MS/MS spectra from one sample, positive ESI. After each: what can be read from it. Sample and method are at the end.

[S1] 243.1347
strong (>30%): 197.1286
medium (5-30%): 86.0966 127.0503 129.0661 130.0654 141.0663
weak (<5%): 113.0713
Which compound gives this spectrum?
Likely formula C11H18N2O4 ([M+H]+, ion C11H19N2O4+). Likely class: Carboxylic acids and derivatives. (p = 0.84). Retention 4.9 min.
Peak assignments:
m/z 86.0966 C5H12N+
m/z 127.0503 C5H7N2O2+
m/z 129.0661 C5H9N2O2+
m/z 130.0654 C9H8N+
m/z 141.0663 C6H9N2O2+
m/z 197.1286 C10H17N2O2+ (loss of CH2O2)

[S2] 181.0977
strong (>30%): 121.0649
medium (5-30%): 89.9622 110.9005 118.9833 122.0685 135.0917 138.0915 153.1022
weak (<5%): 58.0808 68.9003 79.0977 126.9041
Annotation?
Composition C9H13N2O2+; not identified further. (p = 1.00). Retention 4.9 min.
Peak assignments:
m/z 121.0649 C8H9O+ (loss of CH4N2O)
m/z 135.0917 C8H11N2+ (loss of CH2O2)
m/z 138.0915 C8H12NO+ (loss of HNCO)
m/z 153.1022 C8H13N2O+ (loss of CO)

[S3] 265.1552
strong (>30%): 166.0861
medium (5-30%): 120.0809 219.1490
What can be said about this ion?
Likely formula C14H20N2O3 ([M+H]+, ion C14H21N2O3+). Likely class: Carboxylic acids and derivatives. (p = 0.97). Retention 5.1 min.
Peak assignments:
m/z 120.0809 C8H10N+
m/z 166.0861 C9H12NO2+ (loss of C5H9NO)
m/z 219.1490 C13H19N2O+ (loss of CH2O2)
Chance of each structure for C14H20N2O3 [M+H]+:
Valylphenylalanine, CC(C)C(N)C(=O)NC(Cc1ccccc1)C(=O)O, p=30%
not listed, p=70%

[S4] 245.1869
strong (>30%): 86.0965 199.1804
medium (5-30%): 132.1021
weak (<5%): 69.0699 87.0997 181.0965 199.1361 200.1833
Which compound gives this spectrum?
Likely formula C12H24N2O3 ([M+H]+, ion C12H25N2O3+). Likely class: Carboxylic acids and derivatives. (p = 0.96). Retention 5.4 min.
Peak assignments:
m/z 69.0699 C5H9+
m/z 86.0965 C5H12N+
m/z 132.1021 C6H14NO2+
m/z 199.1804 C11H23N2O+ (loss of CH2O2)
Chance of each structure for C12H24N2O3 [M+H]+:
H-Leu-Ile-OH, CCC(C)C(NC(=O)C(N)CC(C)C)C(=O)O, p=7%
Isoleucylisoleucine, CCC(C)C(N)C(=O)NC(C(=O)O)C(C)CC, p=7%
Leucylleucine, CC(C)CC(N)C(=O)NC(CC(C)C)C(=O)O, p=5%
H-Ile-Leu-OH, CCC(C)C(N)C(=O)NC(CC(C)C)C(=O)O, p=4%
not listed, p=77%

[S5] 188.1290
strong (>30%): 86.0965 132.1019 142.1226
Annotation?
Likely formula C9H17NO3 ([M+H]+, ion C9H18NO3+). Likely class: Carboxylic acids and derivatives. (p = 0.98). Retention 7.1 min.
Peak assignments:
m/z 86.0965 C5H12N+
m/z 132.1019 C6H14NO2+ (loss of C3H4O)
m/z 142.1226 C8H16NO+ (loss of CH2O2)
Chance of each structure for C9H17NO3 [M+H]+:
4-methyl-2-(propanoylamino)pentanoic acid, CCC(=O)NC(CC(C)C)C(=O)O, p=21%
not listed, p=79%

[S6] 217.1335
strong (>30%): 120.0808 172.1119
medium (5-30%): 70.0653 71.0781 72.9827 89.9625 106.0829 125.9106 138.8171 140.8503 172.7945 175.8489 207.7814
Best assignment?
Composition C13H17N2O+; not identified further. Possibly formed in the source. (p = 0.97). Retention 7.2 min.
Peak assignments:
m/z 70.0653 C4H8N+
m/z 120.0808 C8H10N+ (loss of C5H7NO)
m/z 172.1119 C12H14N+ (loss of CH3NO)

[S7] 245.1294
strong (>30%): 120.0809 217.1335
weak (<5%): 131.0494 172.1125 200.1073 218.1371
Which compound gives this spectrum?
Composition C14H17N2O2+; not identified further. Likely class: Carboxylic acids and derivatives. (p = 1.00). Retention 7.3 min.
Peak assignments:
m/z 120.0809 C8H10N+
m/z 131.0494 C9H7O+
m/z 217.1335 C13H17N2O+ (loss of CO)

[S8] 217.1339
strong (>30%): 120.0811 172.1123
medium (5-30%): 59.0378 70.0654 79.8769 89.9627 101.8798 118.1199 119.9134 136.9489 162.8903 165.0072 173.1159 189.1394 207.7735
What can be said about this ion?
Composition C13H17N2O+; not identified further. Possibly formed in the source. (p = 0.98). Retention 8.0 min.
Peak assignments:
m/z 70.0654 C4H8N+
m/z 120.0811 C8H10N+ (loss of C5H7NO)
m/z 172.1123 C12H14N+ (loss of CH3NO)
m/z 189.1394 C12H17N2+ (loss of CO)

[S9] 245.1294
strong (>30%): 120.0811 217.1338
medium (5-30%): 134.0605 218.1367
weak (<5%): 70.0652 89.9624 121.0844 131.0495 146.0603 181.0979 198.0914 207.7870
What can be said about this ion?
cyclo(L-Phe-D-Pro), O=C1NC(Cc2ccccc2)C(=O)N2CCCC12 or a close isomer (C14H16N2O2, [M+H]+). Likely class: Carboxylic acids and derivatives. (p = 0.93). Retention 8.0 min.
Peak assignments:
m/z 120.0811 C8H10N+
m/z 131.0495 C9H7O+
m/z 134.0605 C8H8NO+
m/z 146.0603 C9H8NO+ (loss of C5H9NO)
m/z 181.0979 C9H13N2O2+ (loss of C5H4)
m/z 217.1338 C13H17N2O+ (loss of CO)
Chance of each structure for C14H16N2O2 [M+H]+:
cyclo(L-Phe-D-Pro), O=C1NC(Cc2ccccc2)C(=O)N2CCCC12, p=93%
not listed, p=7%

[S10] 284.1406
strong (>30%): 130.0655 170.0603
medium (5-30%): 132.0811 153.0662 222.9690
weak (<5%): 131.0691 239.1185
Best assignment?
Level 3: C16H17N3O2 | [M+H]+ | cyclo(L-Trp-L-Pro) or isomer | O=C1NC(Cc2c[nH]c3ccccc23)C(=O)N2CCCC12. Compound class: Organic acids and derivatives > Carboxylic acids and derivatives. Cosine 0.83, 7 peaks. Retention 8.1 min.
Peak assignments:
m/z 130.0655 C9H8N+
m/z 132.0811 C9H10N+
m/z 153.0662 C7H9N2O2+
m/z 170.0603 C11H8NO+
m/z 239.1185 C15H15N2O+ (loss of CH3NO)

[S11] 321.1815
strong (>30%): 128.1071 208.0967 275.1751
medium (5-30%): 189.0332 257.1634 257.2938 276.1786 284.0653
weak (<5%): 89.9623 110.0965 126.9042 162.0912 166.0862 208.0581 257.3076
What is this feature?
Likely formula C17H24N2O4 ([M+H]+, ion C17H25N2O4+). Likely class: Carboxylic acids and derivatives. (p = 0.96). Retention 8.5 min.
Peak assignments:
m/z 128.1071 C7H14NO+
m/z 162.0912 C10H12NO+
m/z 166.0862 C9H12NO2+
m/z 208.0967 C11H14NO3+
m/z 275.1751 C16H23N2O2+ (loss of CH2O2)

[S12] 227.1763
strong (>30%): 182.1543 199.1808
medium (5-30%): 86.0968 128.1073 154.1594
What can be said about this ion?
Likely formula C12H22N2O2 ([M+H]+, ion C12H23N2O2+). Likely class: Carboxylic acids and derivatives. (p = 0.99). Retention 9.9 min.
Peak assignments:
m/z 86.0968 C5H12N+
m/z 128.1073 C7H14NO+ (loss of C5H9NO)
m/z 154.1594 C10H20N+ (loss of C2H3NO2)
m/z 182.1543 C11H20NO+ (loss of CH3NO)
m/z 199.1808 C11H23N2O+ (loss of CO)
Chance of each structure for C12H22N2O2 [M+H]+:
Cyclo(L-leucyl-leucyl), CC(C)CC1NC(=O)C(CC(C)C)NC1=O, p=28%
Cyclo-(Leu-Ile), CCC(C)C1N=C(O)C(CC(C)C)N=C1O, p=14%
cyclo(L-isoleucyl-isoleucyl), CCC(C)C1NC(=O)C(C(C)CC)NC1=O, p=7%
not listed, p=51%

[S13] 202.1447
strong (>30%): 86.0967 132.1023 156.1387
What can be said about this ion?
Likely formula C10H19NO3 ([M+H]+, ion C10H20NO3+). Likely class: Carboxylic acids and derivatives. (p = 0.99). Retention 10.0 min.
Peak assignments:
m/z 86.0967 C5H12N+
m/z 132.1023 C6H14NO2+ (loss of C4H6O)
m/z 156.1387 C9H18NO+ (loss of CH2O2)

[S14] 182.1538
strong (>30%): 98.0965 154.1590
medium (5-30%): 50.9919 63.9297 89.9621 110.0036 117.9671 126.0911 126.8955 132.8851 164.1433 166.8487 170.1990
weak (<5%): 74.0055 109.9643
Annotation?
Composition C11H20NO+; not identified further. Possibly formed in the source. (p = 0.98). Retention 10.2 min.
Peak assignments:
m/z 98.0965 C6H12N+ (loss of C5H8O)
m/z 126.0911 C7H12NO+ (loss of C4H8)
m/z 154.1590 C10H20N+ (loss of CO)
m/z 164.1433 C11H18N+ (loss of H2O)

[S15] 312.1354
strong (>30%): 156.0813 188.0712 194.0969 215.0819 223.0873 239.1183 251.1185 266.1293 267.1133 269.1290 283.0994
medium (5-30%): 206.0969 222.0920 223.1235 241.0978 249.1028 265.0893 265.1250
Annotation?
Likely formula C17H17N3O3 ([M+H]+, ion C17H18N3O3+). (p = 0.98). Retention 10.9 min.
Peak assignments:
m/z 156.0813 C11H10N+
m/z 188.0712 C11H10NO2+
m/z 194.0969 C14H12N+
m/z 206.0969 C15H12N+
m/z 215.0819 C12H11N2O2+ (loss of C5H7NO)
m/z 222.0920 C15H12NO+ (loss of C2H6N2O2)
m/z 223.0873 C14H11N2O+ (loss of C3H7NO2)
m/z 223.1235 C15H15N2+ (loss of C2H3NO3)
m/z 239.1183 C15H15N2O+ (loss of C2H3NO2)
m/z 241.0978 C14H13N2O2+ (loss of C3H5NO)
m/z 249.1028 C16H13N2O+ (loss of CH5NO2)
m/z 251.1185 C16H15N2O+ (loss of CH3NO2)
m/z 266.1293 C16H16N3O+ (loss of CH2O2)
m/z 267.1133 C16H15N2O2+ (loss of CH3NO)
m/z 269.1290 C16H17N2O2+ (loss of HNCO)

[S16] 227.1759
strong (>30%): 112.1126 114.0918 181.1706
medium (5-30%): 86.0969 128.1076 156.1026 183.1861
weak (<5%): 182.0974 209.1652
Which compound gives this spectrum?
Best ion formula, uncertain: C12H23N2O2+. Likely class: Carboxylic acids and derivatives. (p = 0.87). Retention 11.2 min.
Peak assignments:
m/z 86.0969 C5H12N+
m/z 112.1126 C7H14N+
m/z 114.0918 C6H12NO+
m/z 128.1076 C7H14NO+ (loss of C5H9NO)
m/z 156.1026 C8H14NO2+ (loss of C4H9N)
m/z 181.1706 C11H21N2+ (loss of CH2O2)
m/z 183.1861 C11H23N2+ (loss of CO2)
m/z 209.1652 C12H21N2O+ (loss of H2O)

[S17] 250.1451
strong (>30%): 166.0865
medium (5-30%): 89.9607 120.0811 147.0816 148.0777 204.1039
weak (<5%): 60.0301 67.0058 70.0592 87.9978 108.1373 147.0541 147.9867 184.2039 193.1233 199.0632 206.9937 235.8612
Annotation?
Composition C14H20NO3+; not identified further. Likely class: Carboxylic acids and derivatives. (p = 1.00). Retention 12.5 min.
Peak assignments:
m/z 120.0811 C8H10N+
m/z 147.0816 C10H11O+
m/z 166.0865 C9H12NO2+ (loss of C5H8O)

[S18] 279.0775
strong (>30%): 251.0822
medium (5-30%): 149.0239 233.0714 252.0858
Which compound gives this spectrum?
Likely formula C16H10N2O3 ([M+H]+, ion C16H11N2O3+). (p = 0.95). Retention 13.8 min.
Peak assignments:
m/z 149.0239 C8H5O3+
m/z 233.0714 C15H9N2O+ (loss of CH2O2)
m/z 251.0822 C15H11N2O2+ (loss of CO)
Chance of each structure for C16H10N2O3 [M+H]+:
1-(furan-3-yl)-9H-pyrido[3,4-b]indole-3-carboxylic acid, O=C(O)c1cc2c([nH]c3ccccc32)c(-c2ccoc2)n1, p=48%
Dehydroxymethylflazine, O=C(O)c1cc2c([nH]c3ccccc32)c(-c2ccco2)n1, p=8%
11-oxo-5,10-dihydroindolo[3,2-b]quinoline-9-carboxylic acid, O=C(O)c1cccc2c1[nH]c1c(=O)c3ccccc3[nH]c12, p=4%
(6-oxo-5H-indolo[1,2-c]quinazolin-12-yl) formate, O=COc1c2ccccc2n2c(=O)[nH]c3ccccc3c12, p=3%
not listed, p=37%

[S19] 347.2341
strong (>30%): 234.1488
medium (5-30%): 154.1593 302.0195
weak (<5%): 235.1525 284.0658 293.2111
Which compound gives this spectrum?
Likely formula C20H30N2O3 ([M+H]+, ion C20H31N2O3+). Likely class: Carboxylic acids and derivatives. (p = 0.93). Retention 14.0 min.
Peak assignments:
m/z 154.1593 C10H20N+
m/z 234.1488 C14H20NO2+
m/z 293.2111 C18H29O3+ (loss of C2H2N2)
Chance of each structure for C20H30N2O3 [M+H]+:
CC(C)CC(NC(Cc1ccccc1)C(=O)N1CCCCC1)C(=O)O (in silico), p=11%
not listed, p=89%

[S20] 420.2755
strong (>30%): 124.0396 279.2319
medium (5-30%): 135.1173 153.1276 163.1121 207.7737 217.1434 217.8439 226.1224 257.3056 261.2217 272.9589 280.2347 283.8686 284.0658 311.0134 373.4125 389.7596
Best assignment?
Likely formula C24H37NO5 ([M+H]+, ion C24H38NO5+). (p = 0.91). Retention 14.0 min.
Peak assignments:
m/z 124.0396 C6H6NO2+
m/z 135.1173 C10H15+
m/z 153.1276 C10H17O+
m/z 163.1121 C11H15O+
m/z 217.1434 C11H21O4+
m/z 226.1224 C15H16NO+
m/z 261.2217 C18H29O+
m/z 279.2319 C18H31O2+

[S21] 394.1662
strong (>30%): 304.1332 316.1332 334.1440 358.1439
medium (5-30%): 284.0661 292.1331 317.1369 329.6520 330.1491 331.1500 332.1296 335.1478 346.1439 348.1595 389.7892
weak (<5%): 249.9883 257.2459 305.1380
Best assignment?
Likely formula C23H23NO5 ([M+H]+, ion C23H24NO5+). (p = 0.73). Retention 14.2 min.
Peak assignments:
m/z 292.1331 C19H18NO2+
m/z 304.1332 C20H18NO2+ (loss of C3H6O3)
m/z 316.1332 C21H18NO2+ (loss of C2H6O3)
m/z 330.1491 C22H20NO2+ (loss of CH2O2 + H2O)
m/z 332.1296 C21H18NO3+ (loss of C2H6O2)
m/z 334.1440 C21H20NO3+ (loss of C2H4O2)
m/z 346.1439 C22H20NO3+ (loss of CH4O2)
m/z 348.1595 C22H22NO3+ (loss of CH2O2)
m/z 358.1439 C23H20NO3+ (loss of 2 H2O)

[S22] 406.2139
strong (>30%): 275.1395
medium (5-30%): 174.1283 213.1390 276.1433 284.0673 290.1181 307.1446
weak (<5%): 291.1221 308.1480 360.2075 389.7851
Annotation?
Likely formula C24H27N3O3 ([M+H]+, ion C24H28N3O3+). (p = 0.94). Retention 14.6 min.
Peak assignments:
m/z 174.1283 C12H16N+
m/z 213.1390 C14H17N2+
m/z 275.1395 C15H19N2O3+
m/z 290.1181 C19H16NO2+
m/z 307.1446 C19H19N2O2+ (loss of C5H9NO)
Chance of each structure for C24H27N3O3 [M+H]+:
CC(C)C(NC(=O)C1Cc2c([nH]c3ccccc23)C(Cc2ccccc2)N1)C(=O)O (in silico), p=16%
CC(C)C1NC(C(=O)NC(Cc2ccccc2)C(=O)O)Cc2c1[nH]c1ccccc21 (in silico), p=3%
not listed, p=81%

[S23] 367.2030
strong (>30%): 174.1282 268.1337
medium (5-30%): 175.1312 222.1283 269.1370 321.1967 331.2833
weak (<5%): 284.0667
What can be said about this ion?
Likely formula C22H26N2O3 ([M+H]+, ion C22H27N2O3+). Likely class: Carboxylic acids and derivatives. (p = 0.98). Retention 16.1 min.
Peak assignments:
m/z 174.1282 C12H16N+
m/z 222.1283 C16H16N+
m/z 268.1337 C17H18NO2+ (loss of C5H9NO)
m/z 321.1967 C21H25N2O+ (loss of CH2O2)
Chance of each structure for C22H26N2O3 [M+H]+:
O=C(O)C(Cc1ccccc1)NC(Cc1ccccc1)C(=O)N1CCCC1 (in silico), p=11%
CC(C)C(N)C(=O)N1Cc2ccccc2CC1C(=O)OCc1ccccc1, p=5%
not listed, p=84%

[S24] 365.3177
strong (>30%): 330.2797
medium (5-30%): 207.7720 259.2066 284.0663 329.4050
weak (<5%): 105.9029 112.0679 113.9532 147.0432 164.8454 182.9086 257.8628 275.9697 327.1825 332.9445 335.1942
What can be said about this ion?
Composition C22H41N2O2+; not identified further. (p = 0.93). Retention 16.2 min.
Peak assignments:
m/z 330.2797 C22H36NO+ (loss of H2O + NH3)

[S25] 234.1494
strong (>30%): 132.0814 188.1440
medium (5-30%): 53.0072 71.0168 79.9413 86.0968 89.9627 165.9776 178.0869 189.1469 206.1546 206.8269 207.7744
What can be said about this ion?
Composition C14H20NO2+; not identified further. (p = 0.99). Retention 16.4 min.
Peak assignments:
m/z 86.0968 C5H12N+
m/z 132.0814 C9H10N+
m/z 178.0869 C10H12NO2+ (loss of C4H8)
m/z 188.1440 C13H18N+ (loss of CH2O2)
m/z 206.1546 C13H20NO+ (loss of CO)

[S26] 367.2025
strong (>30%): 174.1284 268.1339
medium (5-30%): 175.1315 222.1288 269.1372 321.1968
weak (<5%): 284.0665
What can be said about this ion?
Likely formula C22H26N2O3 ([M+H]+, ion C22H27N2O3+). Likely class: Carboxylic acids and derivatives. (p = 0.97). Retention 16.6 min.
Peak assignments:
m/z 174.1284 C12H16N+
m/z 222.1288 C16H16N+
m/z 268.1339 C17H18NO2+ (loss of C5H9NO)
m/z 321.1968 C21H25N2O+ (loss of CH2O2)
Chance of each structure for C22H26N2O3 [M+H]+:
O=C(O)C(Cc1ccccc1)NC(Cc1ccccc1)C(=O)N1CCCC1 (in silico), p=11%
CC(C)C(N)C(=O)N1Cc2ccccc2CC1C(=O)OCc1ccccc1, p=5%
not listed, p=84%

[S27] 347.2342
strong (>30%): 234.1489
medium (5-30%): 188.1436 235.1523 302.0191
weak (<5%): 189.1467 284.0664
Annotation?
Likely formula C20H30N2O3 ([M+H]+, ion C20H31N2O3+). Likely class: Carboxylic acids and derivatives. (p = 0.97). Retention 17.0 min.
Peak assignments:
m/z 188.1436 C13H18N+
m/z 234.1489 C14H20NO2+
Chance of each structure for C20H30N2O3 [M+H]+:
CC(C)CC(NC(Cc1ccccc1)C(=O)N1CCCCC1)C(=O)O (in silico), p=11%
not listed, p=89%

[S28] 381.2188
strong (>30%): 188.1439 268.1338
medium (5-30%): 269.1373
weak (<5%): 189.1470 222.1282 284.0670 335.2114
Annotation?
Likely formula C23H28N2O3 ([M+H]+, ion C23H29N2O3+). Likely class: Carboxylic acids and derivatives. (p = 0.93). Retention 17.5 min.
Peak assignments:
m/z 188.1439 C13H18N+
m/z 268.1338 C17H18NO2+

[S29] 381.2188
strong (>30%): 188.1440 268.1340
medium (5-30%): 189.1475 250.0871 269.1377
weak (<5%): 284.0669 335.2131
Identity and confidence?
Likely formula C23H28N2O3 ([M+H]+, ion C23H29N2O3+). Likely class: Carboxylic acids and derivatives. (p = 0.92). Retention 18.1 min.
Peak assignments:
m/z 188.1440 C13H18N+
m/z 250.0871 C16H12NO2+
m/z 268.1340 C17H18NO2+
m/z 335.2131 C22H27N2O+ (loss of CH2O2)

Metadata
Sample origin: Pseudomonas
Strain: KRD205
Data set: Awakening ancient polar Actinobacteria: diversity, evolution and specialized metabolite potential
